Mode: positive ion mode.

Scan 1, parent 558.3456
{"ions": {"126.0227": [136, "C2H8NO3S+"],"145.1026": 31,"147.1172": 34,"157.1012": 23,"159.1174": [72, "C12H15+"],"161.1337": [44, "C12H17+"],"173.1338": 27,"185.1331": 24,"199.1496": 30,"213.1642": 30,"250.1096": 30,"253.1944": 35,"255.2103": 27,"269.1893": 24,"379.2993": 97,"380.3021": 29,"397.3096": 45,"411.3263": 36,"447.3465": 36,"502.3010": 53,"504.3147": 467,"505.3167": 145,"506.3135": 43,"520.3105": 104,"521.3121": 37,"522.3247": [1000, "C29H48NO5S+ (loss of 2 H2O)"],"523.3282": 344,"524.3237": 96}}
Assignment: Likely formula C29H51NO7S ([M+H]+, ion C29H52NO7S+). Likely class: Steroids and steroid derivatives. Eluted at 361 s.

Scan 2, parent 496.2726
{"ions": {"119.0861": [94, "C9H11+"],"126.0226": [1000, "C2H8NO3S+"],"131.0855": [76, "C10H11+"],"145.1019": [69, "C11H13+"],"147.1178": [117, "C11H15+"],"157.1010": [73, "C12H13+"],"159.1169": [160, "C12H15+"],"161.1322": 95,"171.1173": [87, "C13H15+"],"173.1330": [73, "C13H17+"],"185.1327": [84, "C14H17+"],"197.1336": [86, "C15H17+"],"199.1507": 113,"208.0648": [135, "C7H14NO4S+"],"213.1638": [75, "C16H21+"],"335.2369": [199, "C24H31O+ (loss of C2H11NO5S)"],"337.2534": [230, "C24H33O+ (loss of C2H9NO5S)"],"353.2470": 100,"355.2660": [102, "C24H35O2+ (loss of C2H7NO4S)"],"450.2701": [69, "C25H40NO4S+ (loss of CH2O2)"],"460.2514": 172,"462.2683": 442,"463.2679": 69,"478.2635": [454, "C26H40NO5S+ (loss of H2O)"],"479.2648": 165,"480.2782": 484,"481.2779": 77,"496.2739": [384, "precursor"]}}
Assignment: Likely formula C26H41NO6S ([M+H]+, ion C26H42NO6S+). Eluted at 298 s.
Structure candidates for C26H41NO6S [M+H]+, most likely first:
- CC(CCC(=O)NCCS(=O)(=O)O)C1CCC2C3CCC4CC(=O)CCC4(C)C3=CC(O)C12C (in silico) (10%)
- CC(CCC(=O)NCCS(=O)(=O)O)C1CCC2C3C(=O)C=C4CC(O)CCC4(C)C3CCC12C (in silico) (4%)
- CC(CCC(=O)NCCS(=O)(=O)O)C1CCC2C3=C(C(=O)CC21C)C1(C)CCC(O)CC1CC3 (in silico) (4%)
- not listed (82%)

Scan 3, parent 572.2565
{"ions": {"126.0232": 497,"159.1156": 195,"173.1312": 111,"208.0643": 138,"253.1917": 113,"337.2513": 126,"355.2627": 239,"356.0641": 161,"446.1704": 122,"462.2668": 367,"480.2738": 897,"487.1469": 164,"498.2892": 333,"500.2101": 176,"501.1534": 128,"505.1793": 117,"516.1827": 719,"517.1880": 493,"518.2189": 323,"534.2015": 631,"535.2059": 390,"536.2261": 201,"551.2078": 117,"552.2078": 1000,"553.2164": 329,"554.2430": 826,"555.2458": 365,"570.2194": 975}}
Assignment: Unassigned. Eluted at 280 s.

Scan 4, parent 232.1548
{"ions": {"85.0293": [575, "C4H5O2+ (loss of C7H17NO2)"],"86.0994": 72,"91.0525": 37,"109.1014": [24, "C8H13+ (loss of C3H9NO4)"],"113.9626": 25,"115.0770": 44,"128.9559": 23,"134.0961": 33,"144.1003": 86,"144.9615": 30,"157.0553": 35,"157.0991": 31,"158.0703": 35,"159.9716": 23,"161.0948": 23,"161.9622": 35,"162.9671": 25,"173.0780": 148,"174.0866": 44,"182.0511": 35,"187.0918": 54,"188.1299": [35, "C9H18NO3+ (loss of C2H4O)"],"192.9809": 26,"193.0055": 24,"201.0758": 38,"208.9691": 27,"214.0811": 27,"232.1546": [1000, "precursor"]}}
Assignment: Ion formula C11H22NO4+; adduct and structure open. Eluted at 259 s.

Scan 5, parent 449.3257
{"ions": {"101.0619": 64,"109.1048": 47,"113.1025": 89,"129.0538": 86,"133.1050": 60,"135.1174": [66, "C10H15+"],"139.0742": 56,"143.0695": 48,"147.1176": [121, "C11H15+"],"155.1077": [49, "C9H15O2+"],"157.0990": 64,"159.1170": [77, "C12H15+"],"161.1357": 62,"173.1323": 78,"183.1208": 56,"187.1419": 95,"199.1473": 112,"203.1793": 77,"213.1619": 72,"227.1789": 58,"253.1946": 76,"255.2112": [256, "C19H27+ (loss of C8H18O5)"],"285.2581": [82, "C21H33+ (loss of C6H12O5)"],"395.2949": [53, "C27H39O2+ (loss of 3 H2O)"],"413.3061": [1000, "C27H41O3+ (loss of 2 H2O)"],"414.3106": 155,"431.3180": [150, "C27H43O4+ (loss of H2O)"],"449.3228": 198}}
Assignment: Ion formula C27H45O5+; adduct and structure open. Eluted at 388 s.

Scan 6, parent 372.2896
{"ions": {"81.0709": [69, "C6H9+"],"119.0860": [86, "C9H11+"],"121.1027": [78, "C9H13+"],"133.1025": [78, "C10H13+"],"145.1016": [112, "C11H13+"],"147.1179": [176, "C11H15+"],"157.1034": 76,"159.1172": [283, "C12H15+"],"161.1324": [206, "C12H17+"],"171.1165": 63,"173.1336": [117, "C13H17+ (loss of C11H21NO2)"],"175.1124": [124, "C12H15O+ (loss of C12H23NO)"],"175.1477": 65,"177.1279": [124, "C12H17O+ (loss of C12H21NO)"],"185.1344": [59, "C14H17+ (loss of C10H21NO2)"],"189.1281": [72, "C13H17O+ (loss of C11H21NO)"],"199.1495": [133, "C15H19+ (loss of C9H19NO2)"],"209.1333": 67,"211.1491": [56, "C16H19+ (loss of C8H19NO2)"],"213.1621": 90,"223.1488": 62,"319.2417": 204,"337.2516": 513,"338.2552": 144,"342.2789": 79,"354.2799": [688, "C24H36NO+ (loss of H2O)"],"355.2665": [300, "C24H35O2+ (loss of NH3)"],"372.2901": [1000, "precursor"]}}
Assignment: Ion formula C24H38NO2+; adduct and structure open. Eluted at 346 s.

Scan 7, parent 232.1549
{"ions": {"85.0293": [428, "C4H5O2+ (loss of C7H17NO2)"],"86.0323": 22,"144.1014": 9,"173.0825": [168, "C8H13O4+ (loss of C3H9N)"],"174.0838": 14,"232.1553": [1000, "precursor"]}}
Assignment: CAR 4:0, C11H21NO4, [M+H]+ (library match). The spectrum gives chain length, not branching or attachment site. Eluted at 263 s.

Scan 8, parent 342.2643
{"ions": {"81.0711": [41, "C6H9+"],"83.0858": [26, "C6H11+"],"85.0291": [422, "C4H5O2+"],"95.0859": 12,"99.0803": 17,"99.1183": 11,"99.9881": 11,"102.0930": 18,"105.0472": 12,"107.0521": 22,"108.0898": 12,"134.1052": 12,"144.1021": [25, "C7H14NO2+ (loss of C12H22O2)"],"149.1311": 14,"163.1496": [29, "C12H19+ (loss of C7H17NO4)"],"184.0714": 15,"241.2396": 11,"252.1617": 14,"253.1116": 14,"261.0910": 13,"283.1933": [98, "C16H27O4+ (loss of C3H9N)"],"285.1616": 13,"313.1149": 12,"323.2606": 12,"324.2544": 16,"325.2517": 29,"327.2385": 12,"342.2638": [1000, "precursor"]}}
Assignment: Fragments are those of a acylcarnitine. Mass fits CAR 12:1, C19H35NO4, as [M+H]+. The chain is known only by its carbons and double bonds. Eluted at 404 s.

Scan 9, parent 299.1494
{"ions": {"79.0546": 33,"83.0507": 148,"85.0275": 162,"87.0442": [41, "C4H7O2+"],"91.0401": 29,"91.0532": 56,"99.0435": 27,"100.0496": 40,"103.0407": 89,"107.0867": [355, "C8H11+ (loss of C7H12O6)"],"111.0452": [322, "C6H7O2+ (loss of C9H16O4)"],"112.0464": 28,"119.0875": 57,"120.0878": 36,"125.0590": 31,"129.0547": [514, "C6H9O3+ (loss of C9H14O3)"],"130.0626": 30,"133.0660": 26,"135.0814": [1000, "C9H11O+ (loss of C6H12O5)"],"136.0847": 131,"147.0672": 273,"153.0923": 26,"165.0757": [255, "C6H13O5+ (loss of C9H10O)"],"166.0858": 34,"185.1009": 29,"240.1006": 25,"257.0788": 25,"280.0703": 24}}
Assignment: Likely formula C15H22O6 ([M+H]+, ion C15H23O6+). Eluted at 266 s.
Structure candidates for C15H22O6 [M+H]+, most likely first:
- Cc1ccc(C2OCC(O)C(C(O)C(O)CO)O2)cc1C (17%)
- Cc1ccc(C2OC(CO)C(O)C(C(O)CO)O2)cc1C (8%)
- Cc1ccc(C2OCC(O)C(C(O)C(O)CO)O2)c(C)c1 (6%)
- not listed (69%)

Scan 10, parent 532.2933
{"ions": {"121.0626": 105,"126.0230": [1000, "C2H8NO3S+"],"145.1009": 179,"159.1176": [138, "C12H15+"],"161.0994": [136, "C8H17OS+"],"161.1319": 141,"171.1147": 106,"175.1132": [124, "C12H15O+"],"177.0538": 123,"177.1266": 152,"183.1164": 222,"185.1314": 142,"191.1438": [160, "C13H19O+"],"201.1248": 162,"208.0583": 128,"210.1427": 103,"230.1068": 115,"317.2274": [147, "C24H29+"],"335.2380": [350, "C24H31O+ (loss of C2H15NO7S)"],"353.2531": [144, "C21H37O2S+ (loss of C5H9NO6)"],"385.2007": 107,"460.2489": [325, "C23H40O7S+•"],"461.2583": [135, "C23H41O7S+ (loss of C3H5NO)"],"478.2658": [692, "C26H40NO5S+ (loss of 3 H2O)"],"479.2721": 323,"494.2567": 131,"496.2723": 637,"497.2766": 225}}
Assignment: Ion formula C26H46NO8S+; adduct and structure open. Likely class: Steroids and steroid derivatives. Eluted at 256 s.
Structure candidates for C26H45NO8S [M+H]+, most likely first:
- CC(CCC(=O)NCCS(=O)(=O)O)C1CCC2(O)C3C(O)CC4CC(O)CC(O)C4(C)C3CCC12C (19%)
- CC(CCC(=O)NCCS(=O)(=O)O)C1CCC2C3C(O)CC4C(O)C(O)CCC4(C)C3CC(O)C12C (18%)
- CCC12CCC(O)CC1C(O)C(O)C1C3CCC(C(C)CCC(=O)NCCS(=O)(=O)O)C3C(O)CC12 (12%)
- not listed (51%)

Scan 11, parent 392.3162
{"ions": {"100.0773": 90,"119.0855": 39,"121.1019": [60, "C9H13+"],"133.1015": [57, "C10H13+"],"135.1175": [74, "C10H15+"],"145.1026": 39,"147.1185": [92, "C11H15+"],"149.1334": [93, "C11H17+"],"159.1179": [70, "C12H15+"],"161.1329": [114, "C12H17+"],"163.1125": 61,"163.1474": 42,"175.1496": [109, "C13H19+"],"177.1282": [97, "C12H17O+"],"180.1400": [70, "C11H18NO+"],"189.1650": [60, "C14H21+"],"194.1557": [50, "C12H20NO+ (loss of C12H22O2)"],"201.1649": [88, "C15H21+ (loss of C9H21NO3)"],"215.1802": [71, "C16H23+ (loss of C8H19NO3)"],"246.1879": 39,"321.2573": 114,"339.2675": 280,"340.2745": 99,"355.2637": 45,"356.2949": [1000, "C24H38NO+ (loss of 2 H2O)"],"357.2984": 246,"374.3029": 62,"392.3160": [230, "precursor"]}}
Assignment: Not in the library, but it fragments like a known compound (CC(CCC(=O)O)C1CCC2C3CCC4C(O)C(O)CCC4(C)C3CCC12C) offset by -0.9840 = +HN -O. Ion C24H42NO3+, neutral C24H41NO3. Likely change: O replaced by NH (such as acid to amide). Treat the relationship as a lead only. Eluted at 376 s.

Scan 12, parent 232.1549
{"ions": {"85.0293": [582, "C4H5O2+ (loss of C7H17NO2)"],"86.0331": 29,"144.1029": [27, "C7H14NO2+ (loss of C4H8O2)"],"173.0820": [159, "C8H13O4+ (loss of C3H9N)"],"232.1548": [1000, "precursor"]}}
Assignment: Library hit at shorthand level: CAR 4:0 | C11H21NO4 | [M+H]+. Eluted at 262 s.

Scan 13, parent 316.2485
{"ions": {"85.0292": [488, "C4H5O2+"],"86.0328": 34,"86.0987": 14,"88.0389": 18,"120.1078": 12,"129.0799": 20,"144.1040": 46,"149.0627": 13,"151.1483": 13,"155.1460": 23,"156.1485": 18,"158.1223": 42,"159.1177": 16,"167.1483": 13,"169.0860": 12,"173.1033": 13,"183.1280": 13,"195.1395": 130,"196.1435": 16,"204.1218": 23,"255.1601": 143,"256.1607": 43,"257.1764": [107, "C14H25O4+ (loss of C3H9N)"],"258.1716": 14,"275.1095": 13,"277.1420": 24,"279.6923": 15,"316.2483": [1000, "precursor"]}}
Assignment: acylcarnitine; CAR 10:0; C17H33NO4; [M+H]+. Eluted at 384 s.

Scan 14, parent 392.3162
{"ions": {"100.0768": 56,"133.1033": 64,"143.0844": 84,"147.1184": [103, "C11H15+"],"149.1327": [98, "C11H17+"],"157.1010": 64,"159.1183": [103, "C12H15+"],"161.1368": 98,"163.1098": 70,"163.1485": [62, "C12H19+"],"173.1339": [66, "C13H17+"],"175.1102": 54,"175.1495": [200, "C13H19+"],"177.1285": [68, "C12H17O+"],"187.1490": [99, "C14H19+"],"199.1501": 56,"201.1631": 153,"211.1501": [66, "C16H19+ (loss of C8H23NO3)"],"215.1792": 88,"248.1991": 57,"257.1898": 63,"321.2618": 75,"322.2665": 80,"339.2688": [307, "C24H35O+ (loss of 2 H2O + NH3)"],"340.2706": 96,"356.2957": [1000, "C24H38NO+ (loss of 2 H2O)"],"357.2997": 199,"392.3145": [342, "precursor"]}}
Assignment: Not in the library, but it fragments like a known compound (CC(CCC(=O)O)C1CCC2C3CCC4C(O)C(O)CCC4(C)C3CCC12C) offset by -0.9840 = +HN -O. So [M+H]+ of C24H41NO3. The formula is firmer than the structure. Eluted at 377 s.

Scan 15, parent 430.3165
{"ions": {"81.0709": [8, "C6H9+"],"85.0292": [113, "C4H5O2+"],"95.0857": [8, "C7H11+"],"97.0655": [7, "C6H9O+"],"97.1024": [8, "C7H13+"],"119.0863": [22, "C9H11+"],"121.1031": 12,"135.1152": 8,"144.1034": [30, "C7H14NO2+"],"147.0670": 7,"153.1297": 12,"205.1975": 11,"223.2052": 11,"224.2099": 7,"251.2044": 9,"253.1954": 11,"255.1634": 10,"269.1755": [16, "C15H25O4+ (loss of C8H19NO2)"],"269.2113": [22, "C16H29O3+ (loss of C7H15NO3)"],"287.2234": [40, "C16H31O4+ (loss of C7H13NO2)"],"288.2242": 16,"325.2338": 20,"353.2327": [16, "C20H33O5+ (loss of C3H11NO)"],"355.2732": 7,"398.3043": 12,"415.3242": 9,"428.2102": 10,"430.3159": [1000, "precursor"]}}
Assignment: Fragments are those of a acylcarnitine. Mass fits CAR 16:1;O2, C23H43NO6, as [M+H]+. Eluted at 404 s.

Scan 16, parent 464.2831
{"ions": {"119.0864": [54, "C9H11+"],"123.0801": [41, "C8H11O+"],"126.0233": [273, "C2H8NO3S+"],"133.1020": [80, "C10H13+"],"135.1185": [61, "C10H15+"],"145.1008": 50,"147.1137": 48,"158.0823": [38, "C7H12NO3+"],"159.1172": [64, "C12H15+"],"161.1336": [88, "C12H17+"],"173.1327": [58, "C13H17+"],"175.1475": 37,"189.1625": 47,"201.1640": [119, "C15H21+"],"203.1378": 36,"208.0627": 76,"215.1766": 52,"282.2069": [49, "C16H28NO3+ (loss of C10H14OS)"],"302.1412": [48, "C17H20NO4+ (loss of C9H22S)"],"321.2549": 40,"337.2529": [38, "C24H33O+ (loss of C2H9NO3S)"],"339.2683": [146, "C24H35O+ (loss of C2H7NO3S)"],"340.2741": 63,"411.2927": 53,"430.2964": [57, "C26H40NO4+ (loss of H2S)"],"447.3101": 46,"462.2646": 102,"464.2826": [1000, "precursor"]}}
Assignment: Ion formula C26H42NO4S+; adduct and structure open. Eluted at 350 s.

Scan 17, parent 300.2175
{"ions": {"100.0769": [58, "C5H10NO+"],"128.0712": [891, "C6H10NO2+ (loss of C10H20O2)"],"129.0710": [48, "C10H9+ (loss of C6H21NO4)"],"133.1037": 22,"142.0869": [274, "C7H12NO2+ (loss of C9H18O2)"],"143.0873": 51,"157.1046": 22,"182.0973": 26,"188.0934": [312, "C8H14NO4+ (loss of C8H16)"],"189.0974": 25,"224.0967": 23,"253.1975": 21,"254.2113": 152,"255.2135": 27,"300.2174": [1000, "precursor"]}}
Assignment: Likely formula C16H29NO4 ([M+H]+, ion C16H30NO4+). Eluted at 348 s.
Structure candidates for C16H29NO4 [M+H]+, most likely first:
- 4-(2-ethylhexoxy)-4-oxo-2-pyrrolidin-1-ylbutanoic acid, CCCCC(CC)COC(=O)CC(C(=O)O)N1CCCC1 (16%)
- CCCCC(CC)COC(=O)CCN1CCCC1C(=O)O (in silico) (8%)
- not listed (76%)

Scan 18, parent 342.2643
{"ions": {"85.0295": [234, "C4H5O2+"],"86.0321": 10,"107.0859": 6,"109.1026": 7,"111.1182": 6,"119.0881": 10,"129.0744": 8,"133.0479": 6,"144.1027": [37, "C7H14NO2+ (loss of C12H22O2)"],"163.1463": 20,"169.0482": 7,"173.0950": 7,"175.1137": 8,"175.1550": 6,"181.1600": [23, "C12H21O+ (loss of C7H15NO3)"],"189.1302": 7,"227.0203": 7,"233.2065": 7,"240.2348": 7,"247.0682": 6,"283.1918": [82, "C16H27O4+ (loss of C3H9N)"],"284.1934": 15,"295.1710": 6,"299.0478": 7,"310.6623": 6,"320.3034": 6,"328.2589": 8,"342.2651": [1000, "precursor"]}}
Assignment: Fragments are those of a acylcarnitine. Mass fits CAR 12:1, C19H35NO4, as [M+H]+. The chain is known only by its carbons and double bonds. Eluted at 405 s.

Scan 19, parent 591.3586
{"ions": {"87.0442": [65, "C4H7O2+"],"89.0607": [804, "C4H9O2+"],"90.0655": 68,"131.0708": [71, "C6H11O3+"],"133.0870": [1000, "C6H13O3+"],"134.0887": 142,"135.0927": 27,"175.0973": [50, "C8H15O4+"],"177.0350": 30,"177.1134": [540, "C8H17O4+"],"178.1176": 54,"208.0590": 30,"217.1206": 43,"221.1398": [148, "C10H21O5+"],"222.1410": 26,"239.1526": 27,"255.0675": 72,"265.1651": [118, "C12H25O6+"],"267.1897": 29,"283.1775": 30,"309.1889": 74,"327.2036": 61,"343.1822": 26,"353.2187": 51,"397.2461": 40,"503.3043": 35,"547.3282": 62,"591.3568": [663, "precursor"]}}
Assignment: [M+H]+ of C26H54O14. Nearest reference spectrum HO-PEG13-OH, OCCOCCOCCOCCOCCOCCOCCOCCOCCOCCOCCOCCOCCO; the fit is partial, so an isomer is as likely. Eluted at 262 s.

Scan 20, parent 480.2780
{"ions": {"95.0859": [59, "C7H11+"],"107.0879": 66,"119.0885": 89,"121.1017": [80, "C9H13+"],"126.0216": [202, "C2H8NO3S+"],"133.1010": [70, "C10H13+"],"145.1029": [107, "C11H13+"],"147.1186": [113, "C11H15+"],"149.1349": 81,"159.1161": 182,"161.1321": 117,"187.1476": 68,"199.1494": [129, "C15H19+"],"208.0647": [78, "C7H14NO4S+"],"213.1651": [133, "C16H21+"],"227.1806": [74, "C17H23+"],"229.1600": [58, "C16H21O+"],"231.1726": 59,"269.1937": [121, "C16H29OS+"],"319.2425": [62, "C24H31+ (loss of C2H11NO5S)"],"337.2526": [164, "C24H33O+ (loss of C2H9NO4S)"],"381.3161": 341,"382.3206": 142,"383.3308": 102,"462.2675": [1000, "C26H40NO4S+ (loss of H2O)"],"463.2762": [384, "C26H41NO4S+•"],"464.2795": 125,"480.2799": [329, "precursor"]}}
Assignment: Ion formula C26H42NO5S+; adduct and structure open. Eluted at 399 s.

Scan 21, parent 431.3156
{"ions": {"85.0280": [71, "C4H5O2+"],"101.0617": 70,"113.0954": 145,"129.0555": [114, "C6H9O3+"],"147.1186": [134, "C11H15+"],"149.0967": [71, "C10H13O+"],"155.1082": [81, "C9H15O2+"],"161.1317": 79,"173.1311": 118,"175.1485": [84, "C13H19+"],"213.1667": 70,"215.1765": 72,"241.1925": 108,"253.1962": [143, "C19H25+ (loss of C8H18O4)"],"255.1758": [86, "C18H23O+ (loss of C9H20O3)"],"255.2107": [322, "C19H27+ (loss of C8H16O4)"],"257.2244": 160,"261.1049": 70,"319.2220": 72,"367.3007": [188, "C26H39O+ (loss of CH2O2 + H2O)"],"395.2984": [105, "C27H39O2+ (loss of 2 H2O)"],"396.2970": 123,"413.3058": [1000, "C27H41O3+ (loss of H2O)"],"414.3100": 230,"415.3198": 72,"429.2208": 207,"429.2569": 93,"429.3011": 188}}
Assignment: Ion formula C27H43O4+; adduct and structure open. Eluted at 389 s.

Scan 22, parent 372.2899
{"ions": {"95.0852": [59, "C7H11+"],"100.0743": 55,"101.0610": [62, "C5H9O2+"],"109.1024": [57, "C8H13+"],"114.0911": [76, "C6H12NO+"],"131.0858": [60, "C10H11+"],"133.1038": 71,"145.1014": [136, "C11H13+"],"147.1148": 82,"151.1113": 73,"154.1227": [66, "C9H16NO+"],"157.1012": [62, "C12H13+"],"159.1170": [228, "C12H15+"],"161.1336": [106, "C12H17+"],"177.1276": [56, "C12H17O+ (loss of C12H21NO)"],"185.1322": 88,"189.1220": 56,"199.1514": 100,"217.1589": [84, "C15H21O+ (loss of C9H17NO)"],"225.1641": [61, "C17H21+ (loss of C7H17NO2)"],"227.1846": 77,"309.2595": [58, "C23H33+ (loss of CH5NO2)"],"319.2384": 197,"337.2543": [504, "C24H33O+ (loss of H2O + NH3)"],"338.2560": 104,"354.2801": [564, "C24H36NO+ (loss of H2O)"],"355.2710": 311,"372.2909": [1000, "precursor"]}}
Assignment: Ion formula C24H38NO2+; adduct and structure open. Eluted at 347 s.

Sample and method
Sample origin: Mus musculus
MS platform: maXis 4G
Preparation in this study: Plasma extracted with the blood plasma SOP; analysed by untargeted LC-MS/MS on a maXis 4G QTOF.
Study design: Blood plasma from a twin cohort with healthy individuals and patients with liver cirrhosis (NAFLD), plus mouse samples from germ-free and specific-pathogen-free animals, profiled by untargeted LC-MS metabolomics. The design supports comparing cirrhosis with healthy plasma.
Group: germ-free mouse
Data set: Nobel twin study blood plasma
Keywords: blood, serum, twins, NAFLD, Cirrhosis
Accession: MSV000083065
